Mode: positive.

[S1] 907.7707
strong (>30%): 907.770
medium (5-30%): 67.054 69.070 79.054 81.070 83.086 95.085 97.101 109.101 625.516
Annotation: Tentative composition C57H104NaO6+. Eluted at 5.3 min.
Peak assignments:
- m/z 907.770 precursor
- m/z 109.101 C8H13+
- m/z 97.101 C7H13+
- m/z 95.085 C7H11+
- m/z 83.086 C6H11+
- m/z 81.070 C6H9+
- m/z 79.054 C6H7+
- m/z 69.070 C5H9+
- m/z 67.054 C5H7+

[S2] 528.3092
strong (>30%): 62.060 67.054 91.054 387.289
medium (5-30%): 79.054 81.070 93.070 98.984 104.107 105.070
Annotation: Composition C27H47NO7P+; not identified further. Class: Glycerophospholipids. Eluted at 3.0 min.
Peak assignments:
- m/z 387.289 C25H39O3+ loss of C2H8NO4P
- m/z 105.070 C8H9+
- m/z 104.107 C5H14NO+
- m/z 98.984 H4O4P+
- m/z 93.070 C7H9+
- m/z 91.054 C7H7+
- m/z 81.070 C6H9+
- m/z 79.054 C6H7+
- m/z 67.054 C5H7+
- m/z 62.060 C2H8NO+

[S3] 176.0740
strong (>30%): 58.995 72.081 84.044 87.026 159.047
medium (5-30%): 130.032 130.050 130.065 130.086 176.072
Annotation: C7H14NO2S+; most likely C7H13NO2S as [M+H]+. No structure assigned. Class: Carboxylic acids and derivatives. Eluted at 0.9 min.
Structure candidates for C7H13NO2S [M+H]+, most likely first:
- 2-propyl-1,3-thiazolidine-4-carboxylic acid, CCCC1NC(C(=O)O)CS1: 18%
- 2-propan-2-yl-1,3-thiazolidine-4-carboxylic acid, CC(C)C1NC(C(=O)O)CS1: 7%
- not listed: 75%
Peak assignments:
- m/z 176.072 precursor
- m/z 159.047 C7H11O2S+ loss of NH3
- m/z 130.086 C6H12NO2+ loss of CH2S
- m/z 130.032 C5H8NOS+ loss of C2H6O
- m/z 87.026 C4H7S+ loss of C3H7NO2
- m/z 84.044 C4H6NO+ loss of C3H8OS
- m/z 72.081 C4H10N+ loss of C3H4O2S
- m/z 58.995 C2H3S+ loss of C5H11NO2

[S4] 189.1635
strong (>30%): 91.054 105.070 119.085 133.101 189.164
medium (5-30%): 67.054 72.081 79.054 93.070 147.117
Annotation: Composition C14H21+; not identified further. Eluted at 2.5 min.
Peak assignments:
- m/z 189.164 precursor
- m/z 147.117 C11H15+ loss of C3H6
- m/z 133.101 C10H13+ loss of C4H8
- m/z 119.085 C9H11+ loss of C5H10
- m/z 105.070 C8H9+ loss of C6H12
- m/z 93.070 C7H9+ loss of C7H12
- m/z 91.054 C7H7+ loss of C7H14
- m/z 79.054 C6H7+ loss of C8H14
- m/z 67.054 C5H7+ loss of C9H14

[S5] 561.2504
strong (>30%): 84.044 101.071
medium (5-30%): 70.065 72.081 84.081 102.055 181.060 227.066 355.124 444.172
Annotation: C22H37N6O11+; most likely C22H36N6O11 as [M+H]+. No structure assigned. Class: Carboxylic acids and derivatives. Eluted at 0.9 min.
Structure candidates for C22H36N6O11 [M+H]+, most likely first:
- CC(NC(=O)C(CCC(N)=O)NC(=O)C(CC(=O)O)NC(=O)C(N)CCC(=O)O)C(=O)NC(C(=O)O)C(C)C (in silico): 19%
- not listed: 81%
Peak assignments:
- m/z 444.172 C17H26N5O9+ loss of C5H11NO2
- m/z 181.060 C8H9N2O3+
- m/z 102.055 C4H8NO2+
- m/z 101.071 C4H9N2O+
- m/z 84.081 C5H10N+
- m/z 84.044 C4H6NO+
- m/z 72.081 C4H10N+
- m/z 70.065 C4H8N+

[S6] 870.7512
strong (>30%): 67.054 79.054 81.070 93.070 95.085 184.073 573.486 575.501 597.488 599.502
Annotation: Precursor ion composition C55H100NO6+; no structure assigned. Eluted at 4.5 min.
Peak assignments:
- m/z 599.502 C39H67O4+
- m/z 597.488 C39H65O4+
- m/z 575.501 C37H67O4+
- m/z 573.486 C37H65O4+
- m/z 184.073 C9H12O4+•
- m/z 95.085 C7H11+
- m/z 93.070 C7H9+
- m/z 81.070 C6H9+
- m/z 79.054 C6H7+
- m/z 67.054 C5H7+

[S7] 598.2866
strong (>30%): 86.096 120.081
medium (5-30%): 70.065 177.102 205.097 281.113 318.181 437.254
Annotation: C30H40N5O8+; most likely C30H39N5O8 as [M+H]+. No structure assigned. Class: Polypeptides. Eluted at 2.4 min.
Structure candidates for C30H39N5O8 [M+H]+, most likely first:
- CC(C)CC(NC(=O)CNC(=O)C(N)Cc1ccccc1)C(=O)NC(Cc1ccccc1)C(=O)NC(CC(=O)O)C(=O)O (in silico): 17%
- not listed: 83%
Peak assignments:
- m/z 318.181 C17H24N3O3+
- m/z 281.113 C13H17N2O5+
- m/z 205.097 C11H13N2O2+
- m/z 177.102 C10H13N2O+
- m/z 120.081 C8H10N+
- m/z 86.096 C5H12N+
- m/z 70.065 C4H8N+

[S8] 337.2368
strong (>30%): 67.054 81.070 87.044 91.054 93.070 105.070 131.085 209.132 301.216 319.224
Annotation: Neutral formula C20H32O4 ([M+H]+); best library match PGB1, SMILES CCCCCC(O)C=CC1=C(CCCCCCC(=O)O)C(=O)CC1. No standard was run, so an isomer is possible. Class: Lipids and lipid-like molecules > Fatty Acyls. Eluted at 2.6 min.
Peak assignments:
- m/z 301.216 C20H29O2+ loss of 2 H2O
- m/z 131.085 C10H11+
- m/z 105.070 C8H9+
- m/z 93.070 C7H9+
- m/z 91.054 C7H7+
- m/z 87.044 C4H7O2+ (piece *CCCC(=O)O)
- m/z 81.070 C6H9+
- m/z 67.054 C5H7+

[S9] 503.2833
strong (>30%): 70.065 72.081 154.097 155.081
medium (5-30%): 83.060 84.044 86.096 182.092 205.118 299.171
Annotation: C21H39N6O8+; most likely C21H38N6O8 as [M+H]+. No structure assigned. Class: Carboxylic acids and derivatives. Eluted at 2.2 min.
Structure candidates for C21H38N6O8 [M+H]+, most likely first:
- CC(NC(=O)C(N)CCC(N)=O)C(=O)NC(C(=O)NC(CO)C(=O)NC(C(=O)O)C(C)C)C(C)C (in silico): 22%
- not listed: 78%
Peak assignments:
- m/z 205.118 C8H17N2O4+
- m/z 182.092 C8H12N3O2+
- m/z 155.081 C7H11N2O2+
- m/z 154.097 C7H12N3O+
- m/z 86.096 C5H12N+
- m/z 84.044 C4H6NO+
- m/z 83.060 C4H7N2+
- m/z 72.081 C4H10N+
- m/z 70.065 C4H8N+

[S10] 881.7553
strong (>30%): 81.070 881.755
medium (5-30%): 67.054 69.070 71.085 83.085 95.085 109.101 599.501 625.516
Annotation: C55H102NaO6+; most likely C55H102O6 as [M+Na]+. No structure assigned. Class: Glycerolipids. Eluted at 5.2 min.
Peak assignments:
- m/z 881.755 precursor
- m/z 625.516 C39H70NaO4+
- m/z 109.101 C8H13+
- m/z 95.085 C7H11+
- m/z 83.085 C6H11+
- m/z 81.070 C6H9+
- m/z 71.085 C5H11+
- m/z 69.070 C5H9+
- m/z 67.054 C5H7+

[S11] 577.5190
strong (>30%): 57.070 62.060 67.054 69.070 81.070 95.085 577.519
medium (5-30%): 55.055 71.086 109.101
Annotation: Composition C37H69O4+; not identified further. Class: Glycerolipids. Eluted at 4.0 min.
Peak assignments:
- m/z 577.519 precursor
- m/z 109.101 C8H13+
- m/z 95.085 C7H11+
- m/z 81.070 C6H9+
- m/z 71.086 C5H11+
- m/z 69.070 C5H9+
- m/z 67.054 C5H7+
- m/z 57.070 C4H9+
- m/z 55.055 C4H7+

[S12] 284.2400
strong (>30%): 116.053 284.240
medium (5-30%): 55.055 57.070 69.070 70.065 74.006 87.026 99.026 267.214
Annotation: Level 4: C17H33NS | [M+H]+. Eluted at 3.6 min.
Peak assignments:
- m/z 284.240 precursor
- m/z 267.214 C17H31S+ loss of NH3
- m/z 116.053 C5H10NS+ loss of C12H24
- m/z 99.026 C5H7S+ loss of C12H27N
- m/z 87.026 C4H7S+ loss of C13H27N
- m/z 74.006 C2H4NS+
- m/z 70.065 C4H8N+
- m/z 69.070 C5H9+
- m/z 57.070 C4H9+
- m/z 55.055 C4H7+

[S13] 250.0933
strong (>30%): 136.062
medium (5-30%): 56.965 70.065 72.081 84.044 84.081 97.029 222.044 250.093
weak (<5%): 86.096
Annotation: Composition C10H12N5O3+; not identified further. May be an in-source fragment. Eluted at 0.6 min.
Peak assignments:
- m/z 250.093 precursor
- m/z 136.062 C5H6N5+ loss of C5H6O3
- m/z 97.029 C5H5O2+ loss of C5H7N5O
- m/z 84.044 C4H6NO+ loss of C6H6N4O2
- m/z 70.065 C4H8N+ loss of C6H4N4O3

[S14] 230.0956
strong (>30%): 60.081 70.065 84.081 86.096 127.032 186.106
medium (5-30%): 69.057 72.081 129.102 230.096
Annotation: Composition C9H16N3O2S+; not identified further. Class: Carboxylic acids and derivatives. Eluted at 0.4 min.
Peak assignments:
- m/z 230.096 precursor
- m/z 186.106 C8H16N3S+ loss of CO2
- m/z 129.102 C6H13N2O+ loss of C3H3NOS
- m/z 127.032 C5H7N2S+ loss of C4H9NO2
- m/z 86.096 C5H12N+ loss of C4H4N2O2S
- m/z 84.081 C5H10N+ loss of C4H6N2O2S
- m/z 72.081 C4H10N+ loss of C5H6N2O2S
- m/z 70.065 C4H8N+ loss of C5H8N2O2S
- m/z 60.081 C3H10N+ loss of C6H6N2O2S

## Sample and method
Organism or sample type: Mus musculus
Instrument: Q Exactive
Time: 12 days post infection
Distance from anus: 25 cm
Health: Chagas disease
Method: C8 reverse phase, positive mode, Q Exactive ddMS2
Material: small intestine tissue
Setting: jejunum
Treatment: Trypanosoma cruzi infection
Title: Mice GIMap Small-Intestine Positive
